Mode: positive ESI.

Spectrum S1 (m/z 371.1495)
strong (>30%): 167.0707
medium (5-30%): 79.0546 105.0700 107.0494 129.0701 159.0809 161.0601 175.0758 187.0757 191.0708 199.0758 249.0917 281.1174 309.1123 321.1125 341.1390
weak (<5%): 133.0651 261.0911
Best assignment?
Ion formula probably C21H23O6+. It comes off at 9.2 min.
Fragment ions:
79.0546 C6H7+
105.0700 C8H9+
107.0494 C7H7O+
129.0701 C10H9+
133.0651 C9H9O+
159.0809 C11H11O+
161.0601 C10H9O2+
167.0707 C9H11O3+
175.0758 C11H11O2+
187.0757 C12H11O2+
191.0708 C11H11O3+
199.0758 C13H11O2+
249.0917 C17H13O2+
261.0911 C18H13O2+
281.1174 C18H17O3+ loss of C3H6O3
309.1123 C19H17O4+ loss of C2H6O2
321.1125 C20H17O4+ loss of CH6O2
341.1390 C20H21O5+ loss of CH2O

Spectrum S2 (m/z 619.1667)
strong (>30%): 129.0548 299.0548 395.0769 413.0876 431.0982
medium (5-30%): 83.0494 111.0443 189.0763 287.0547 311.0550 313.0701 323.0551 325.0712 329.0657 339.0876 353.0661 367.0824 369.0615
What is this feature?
Ion C29H31O15+, likely [M+H]+ of C29H30O15; structure open. Likely class: Flavonoids. It comes off at 9.2 min.
Chance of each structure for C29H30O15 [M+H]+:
CC(=O)OC1C(O)C(C)OC(OC2C(=O)C(O)C(C)OC2c2c(O)cc3oc(-c4ccc(O)c(O)c4)cc(=O)c3c2O)C1O (in silico) (0.12)
CC(=O)OC1C(C)OC(OC2C(=O)C(O)C(C)OC2c2c(O)cc3oc(-c4ccc(O)c(O)c4)cc(=O)c3c2O)C(O)C1O (in silico) (0.03)
none of these (0.85)
Fragment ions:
83.0494 C5H7O+
111.0443 C6H7O2+
129.0548 C6H9O3+
189.0763 C8H13O5+
287.0547 C15H11O6+
299.0548 C16H11O6+
311.0550 C17H11O6+
313.0701 C17H13O6+
323.0551 C18H11O6+
325.0712 C18H13O6+
329.0657 C17H13O7+
339.0876 C19H15O6+
353.0661 C19H13O7+
367.0824 C20H15O7+
369.0615 C19H13O8+
395.0769 C21H15O8+
413.0876 C21H17O9+
431.0982 C21H19O10+

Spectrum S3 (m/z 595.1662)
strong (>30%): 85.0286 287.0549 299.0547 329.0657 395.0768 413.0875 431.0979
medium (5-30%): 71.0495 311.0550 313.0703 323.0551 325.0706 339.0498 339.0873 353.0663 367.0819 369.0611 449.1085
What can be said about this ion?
The ion is C27H31O15+. It comes off at 8.7 min.
Fragment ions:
71.0495 C4H7O+
85.0286 C4H5O2+
287.0549 C15H11O6+
299.0547 C16H11O6+
311.0550 C17H11O6+
313.0703 C17H13O6+
323.0551 C18H11O6+
325.0706 C18H13O6+
329.0657 C17H13O7+
339.0498 C18H11O7+
339.0873 C19H15O6+
353.0663 C19H13O7+
367.0819 C20H15O7+
369.0611 C19H13O8+
413.0875 C21H17O9+
431.0979 C21H19O10+
449.1085 C21H21O11+

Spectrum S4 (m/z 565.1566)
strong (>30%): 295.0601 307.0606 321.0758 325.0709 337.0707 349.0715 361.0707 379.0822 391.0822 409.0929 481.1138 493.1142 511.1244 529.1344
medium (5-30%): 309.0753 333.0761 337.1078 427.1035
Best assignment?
[M+H]+ of C26H28O14: Schaftoside, O=c1cc(-c2ccc(O)cc2)oc2c(C3OCC(O)C(O)C3O)c(O)c(C3OC(CO)C(O)C(O)C3O)c(O)c12, or an isomer much like it. It comes off at 8.9 min.
Chance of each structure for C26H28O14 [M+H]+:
Schaftoside, O=c1cc(-c2ccc(O)cc2)oc2c(C3OCC(O)C(O)C3O)c(O)c(C3OC(CO)C(O)C(O)C3O)c(O)c12 (0.12)
Isoschaftoside, O=c1cc(-c2ccc(O)cc2)oc2c(C3OC(CO)C(O)C(O)C3O)c(O)c(C3OCC(O)C(O)C3O)c(O)c12 (0.08)
O=c1c(C2OCC(O)C(O)C2O)c(-c2ccc(O)cc2)oc2cc(O)c(C3OC(CO)C(O)C(O)C3O)c(O)c12 (0.04)
none of these (0.76)
Fragment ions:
295.0601 C17H11O5+
307.0606 C18H11O5+
309.0753 C18H13O5+
321.0758 C19H13O5+
325.0709 C18H13O6+
337.0707 C19H13O6+
337.1078 C20H17O5+
427.1035 C22H19O9+
481.1138 C25H21O10+ loss of CH8O4
493.1142 C26H21O10+ loss of H8O4
511.1244 C26H23O11+ loss of 3 H2O
529.1344 C26H25O12+ loss of 2 H2O

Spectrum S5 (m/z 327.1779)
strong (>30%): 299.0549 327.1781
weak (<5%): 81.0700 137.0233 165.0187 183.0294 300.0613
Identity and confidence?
No confident match or formula. It comes off at 8.8 min.

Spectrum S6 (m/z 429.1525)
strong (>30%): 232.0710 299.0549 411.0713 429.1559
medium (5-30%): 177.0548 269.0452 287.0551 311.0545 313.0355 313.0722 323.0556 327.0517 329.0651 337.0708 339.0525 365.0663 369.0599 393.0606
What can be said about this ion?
No confident match or formula. It comes off at 9.1 min.

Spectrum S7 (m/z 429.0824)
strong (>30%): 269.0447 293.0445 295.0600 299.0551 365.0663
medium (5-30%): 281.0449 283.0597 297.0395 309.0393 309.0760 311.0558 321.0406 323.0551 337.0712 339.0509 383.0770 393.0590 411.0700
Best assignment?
The ion is C21H17O10+. It comes off at 8.9 min.
Fragment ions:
269.0447 C15H9O5+
281.0449 C16H9O5+
283.0597 C16H11O5+
293.0445 C17H9O5+
295.0600 C17H11O5+
297.0395 C16H9O6+
299.0551 C16H11O6+
309.0393 C17H9O6+
309.0760 C18H13O5+
311.0558 C17H11O6+
323.0551 C18H11O6+
337.0712 C19H13O6+ loss of C2H4O4
339.0509 C18H11O7+ loss of C3H6O3
365.0663 C20H13O7+ loss of CH2O2 + H2O
383.0770 C20H15O8+ loss of CH2O2
411.0700 C21H15O9+ loss of H2O

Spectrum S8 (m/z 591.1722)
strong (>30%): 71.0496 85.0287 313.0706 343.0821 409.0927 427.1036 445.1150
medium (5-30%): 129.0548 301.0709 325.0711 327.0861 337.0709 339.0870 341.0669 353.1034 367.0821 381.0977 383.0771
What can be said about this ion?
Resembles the [M+H]+ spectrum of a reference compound (CC1OC(c2c(O)cc3oc(-c4ccc(O)cc4)cc(=O)c3c2O)C(OC2OC(C)C(O)C(O)C2O)C(O)C1=O, m/z 561.1603); the precursor differs by +CH2O. Likely C28H30O14, observed as [M+H]+. The scaffold is a hypothesis. It comes off at 9.0 min.
Fragment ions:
71.0496 C4H7O+
85.0287 C4H5O2+
129.0548 C6H9O3+
301.0709 C16H13O6+
313.0706 C17H13O6+
325.0711 C18H13O6+
327.0861 C18H15O6+
337.0709 C19H13O6+
339.0870 C19H15O6+
341.0669 C18H13O7+
343.0821 C18H15O7+
353.1034 C20H17O6+
381.0977 C21H17O7+
383.0771 C20H15O8+
409.0927 C22H17O8+
427.1036 C22H19O9+
445.1150 C22H21O10+

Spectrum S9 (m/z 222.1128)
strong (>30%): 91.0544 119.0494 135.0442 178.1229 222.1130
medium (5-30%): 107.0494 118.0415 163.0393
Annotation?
The ion is C12H16NO3+. It comes off at 9.1 min.
Fragment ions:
91.0544 C7H7+
107.0494 C7H7O+
118.0415 C8H6O+•
119.0494 C8H7O+
135.0442 C8H7O2+ loss of C4H9NO
163.0393 C9H7O3+ loss of C3H9N
178.1229 C11H16NO+ loss of CO2
222.1130 C12H16NO3+ (precursor)

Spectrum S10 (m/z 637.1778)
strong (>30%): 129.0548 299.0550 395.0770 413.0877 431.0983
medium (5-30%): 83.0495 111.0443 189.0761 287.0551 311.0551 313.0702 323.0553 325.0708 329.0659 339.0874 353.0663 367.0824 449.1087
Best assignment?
Ion C29H33O16+, likely [M+H]+ of C29H32O16; structure open. It comes off at 9.0 min.
Fragment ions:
83.0495 C5H7O+
111.0443 C6H7O2+
129.0548 C6H9O3+
189.0761 C8H13O5+
287.0551 C15H11O6+
299.0550 C16H11O6+
311.0551 C17H11O6+
313.0702 C17H13O6+
323.0553 C18H11O6+
325.0708 C18H13O6+
329.0659 C17H13O7+
339.0874 C19H15O6+
353.0663 C19H13O7+
367.0824 C20H15O7+
395.0770 C21H15O8+
413.0877 C21H17O9+
431.0983 C21H19O10+
449.1087 C21H21O11+

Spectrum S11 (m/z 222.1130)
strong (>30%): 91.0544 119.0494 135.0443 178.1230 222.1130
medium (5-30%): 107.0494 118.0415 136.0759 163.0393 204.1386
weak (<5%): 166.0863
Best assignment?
The ion is C12H16NO3+. It comes off at 9.0 min.
Fragment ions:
91.0544 C7H7+
107.0494 C7H7O+
118.0415 C8H6O+•
119.0494 C8H7O+
135.0443 C8H7O2+ loss of C4H9NO
136.0759 C8H10NO+ loss of C4H6O2
163.0393 C9H7O3+ loss of C3H9N
178.1230 C11H16NO+ loss of CO2
222.1130 C12H16NO3+ (precursor)

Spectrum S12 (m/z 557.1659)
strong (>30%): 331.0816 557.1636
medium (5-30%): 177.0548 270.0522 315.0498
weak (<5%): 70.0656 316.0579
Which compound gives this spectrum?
No annotation. It comes off at 8.8 min.

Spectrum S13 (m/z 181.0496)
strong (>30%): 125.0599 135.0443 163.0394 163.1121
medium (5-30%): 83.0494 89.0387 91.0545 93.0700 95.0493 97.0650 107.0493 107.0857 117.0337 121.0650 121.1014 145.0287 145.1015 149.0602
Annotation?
The ion is C9H9O4+. It comes off at 8.7 min.
Chance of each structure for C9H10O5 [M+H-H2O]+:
Syringic acid, COc1cc(C(=O)O)cc(OC)c1O (0.21)
none of these (0.79)
Fragment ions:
83.0494 C5H7O+ loss of C4H2O3
89.0387 C7H5+ loss of C2H4O4
91.0545 C7H7+ loss of C2H2O4
93.0700 C7H9+ loss of C2O4
95.0493 C6H7O+ loss of C3H2O3
97.0650 C6H9O+ loss of C3O3
107.0493 C7H7O+ loss of C2H2O3
117.0337 C8H5O+ loss of CH2O2 + H2O
125.0599 C7H9O2+ loss of C2O2
135.0443 C8H7O2+ loss of CH2O2
145.0287 C9H5O2+ loss of 2 H2O
163.0394 C9H7O3+ loss of H2O

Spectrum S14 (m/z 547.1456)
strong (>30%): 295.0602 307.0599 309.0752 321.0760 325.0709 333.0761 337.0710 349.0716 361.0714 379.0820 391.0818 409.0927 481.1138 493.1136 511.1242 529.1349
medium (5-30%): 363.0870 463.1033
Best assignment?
The ion is C26H27O13+. Likely class: Flavonoids. It comes off at 8.8 min.
Fragment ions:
295.0602 C17H11O5+
307.0599 C18H11O5+
309.0752 C18H13O5+
321.0760 C19H13O5+
325.0709 C18H13O6+
333.0761 C20H13O5+
337.0710 C19H13O6+
349.0716 C20H13O6+
363.0870 C21H15O6+
379.0820 C21H15O7+
409.0927 C22H17O8+
463.1033 C25H19O9+ loss of CH8O4
481.1138 C25H21O10+ loss of CH6O3
493.1136 C26H21O10+ loss of 3 H2O
511.1242 C26H23O11+ loss of 2 H2O
529.1349 C26H25O12+ loss of H2O

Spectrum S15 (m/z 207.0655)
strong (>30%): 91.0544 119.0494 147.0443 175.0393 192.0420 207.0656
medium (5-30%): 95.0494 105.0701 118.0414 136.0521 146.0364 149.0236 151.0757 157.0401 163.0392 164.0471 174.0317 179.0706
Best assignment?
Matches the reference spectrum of Sinapic acid. Formula C11H12O5, ion [M+H-H2O]+, structure O=C(O)C=Cc1cc(OC)c(O)c(OC)c1. Class: Cinnamic acids and derivatives. It comes off at 8.9 min.
Fragment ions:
91.0544 C7H7+ benzyl/tropylium
119.0494 C8H7O+ loss of C3H4O3
147.0443 C9H7O2+ coumaroyl acylium
149.0236 C8H5O3+ loss of C3H6O
163.0392 C9H7O3+ caffeoyl acylium
164.0471 C9H8O3+•
175.0393 C10H7O3+ loss of CH4O
179.0706 C10H11O3+ loss of CO
192.0420 C10H8O4+•
207.0656 C11H11O4+ (precursor)

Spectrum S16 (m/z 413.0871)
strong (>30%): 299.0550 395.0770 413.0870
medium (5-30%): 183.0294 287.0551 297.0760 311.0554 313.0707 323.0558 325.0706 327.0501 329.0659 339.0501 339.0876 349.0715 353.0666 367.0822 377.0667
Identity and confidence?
The ion is C21H17O9+. It comes off at 8.9 min.
Fragment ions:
183.0294 C8H7O5+
287.0551 C15H11O6+
297.0760 C17H13O5+
299.0550 C16H11O6+
311.0554 C17H11O6+
313.0707 C17H13O6+
323.0558 C18H11O6+ loss of C3H6O3
325.0706 C18H13O6+ loss of C3H4O3
327.0501 C17H11O7+ loss of C4H6O2
329.0659 C17H13O7+ loss of C4H4O2
339.0501 C18H11O7+ loss of C3H6O2
339.0876 C19H15O6+ loss of C2H2O3
349.0715 C20H13O6+ loss of CH2O2 + H2O
353.0666 C19H13O7+ loss of C2H4O2
367.0822 C20H15O7+ loss of CH2O2
377.0667 C21H13O7+ loss of 2 H2O
395.0770 C21H15O8+ loss of H2O
413.0870 C21H17O9+ (precursor)

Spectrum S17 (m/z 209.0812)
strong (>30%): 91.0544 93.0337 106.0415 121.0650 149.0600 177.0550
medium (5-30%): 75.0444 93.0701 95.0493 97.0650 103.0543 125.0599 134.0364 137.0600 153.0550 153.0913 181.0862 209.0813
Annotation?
The ion is C11H13O4+. It comes off at 9.1 min.
Fragment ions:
75.0444 C3H7O2+
91.0544 C7H7+
93.0337 C6H5O+
93.0701 C7H9+
95.0493 C6H7O+
97.0650 C6H9O+
103.0543 C8H7+
106.0415 C7H6O+•
121.0650 C8H9O+ loss of C3H4O3
125.0599 C7H9O2+ loss of C4H4O2
134.0364 C8H6O2+•
137.0600 C8H9O2+ loss of C3H4O2
149.0600 C9H9O2+ loss of C2H4O2
153.0550 C8H9O3+ loss of C3H4O
153.0913 C9H13O2+ loss of C2O2
177.0550 C10H9O3+ loss of CH4O
181.0862 C10H13O3+ loss of CO
209.0813 C11H13O4+ (precursor)

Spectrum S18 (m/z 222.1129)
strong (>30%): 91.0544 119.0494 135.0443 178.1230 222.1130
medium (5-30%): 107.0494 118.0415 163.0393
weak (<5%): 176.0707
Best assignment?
The ion is C12H16NO3+. It comes off at 8.8 min.
Fragment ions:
91.0544 C7H7+
107.0494 C7H7O+
118.0415 C8H6O+•
119.0494 C8H7O+
135.0443 C8H7O2+ loss of C4H9NO
163.0393 C9H7O3+ loss of C3H9N
178.1230 C11H16NO+ loss of CO2
222.1130 C12H16NO3+ (precursor)

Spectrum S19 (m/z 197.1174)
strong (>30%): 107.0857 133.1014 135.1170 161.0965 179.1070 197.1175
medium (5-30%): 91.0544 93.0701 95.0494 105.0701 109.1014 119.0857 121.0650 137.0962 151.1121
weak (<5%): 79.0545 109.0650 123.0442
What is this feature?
Loliolide, C11H16O3, [M+H]+, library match (level 2). SMILES CC1(C)CC(O)CC2(C)OC(=O)C=C12 Regioisomers cannot be ruled out by MS2. (Benzofurans). It comes off at 9.1 min.
Fragment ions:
79.0545 C6H7+
91.0544 C7H7+
93.0701 C7H9+
95.0494 C6H7O+
105.0701 C8H9+ loss of C3H8O3
107.0857 C8H11+ loss of C3H6O3
109.0650 C7H9O+ loss of C4H8O2
109.1014 C8H13+ loss of C3H4O3
119.0857 C9H11+ loss of C2H6O3
121.0650 C8H9O+ loss of C3H8O2
123.0442 C7H7O2+ loss of C4H10O
133.1014 C10H13+ loss of CH2O2 + H2O
135.1170 C10H15+ loss of CH2O3
137.0962 C9H13O+ loss of C2H4O2
151.1121 C10H15O+ loss of CH2O2
161.0965 C11H13O+ loss of 2 H2O
179.1070 C11H15O2+ loss of H2O
197.1175 C11H17O3+ (precursor)

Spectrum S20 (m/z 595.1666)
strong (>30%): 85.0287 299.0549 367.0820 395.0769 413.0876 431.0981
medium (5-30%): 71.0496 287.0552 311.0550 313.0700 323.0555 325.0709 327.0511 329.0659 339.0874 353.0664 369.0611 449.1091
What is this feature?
The ion is C27H31O15+. It comes off at 8.8 min.
Fragment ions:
71.0496 C4H7O+
85.0287 C4H5O2+
287.0552 C15H11O6+
299.0549 C16H11O6+
311.0550 C17H11O6+
313.0700 C17H13O6+
323.0555 C18H11O6+
325.0709 C18H13O6+
327.0511 C17H11O7+
329.0659 C17H13O7+
339.0874 C19H15O6+
353.0664 C19H13O7+
367.0820 C20H15O7+
369.0611 C19H13O8+
413.0876 C21H17O9+
431.0981 C21H19O10+
449.1091 C21H21O11+

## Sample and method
Organism listed for the study: Solanum lycopersicum
Acquired on: Q Exactive
Material: soil
Extract: methanol-water (1:1)
Method: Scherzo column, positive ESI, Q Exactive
Title: Tomato Endophyte Positive Mode
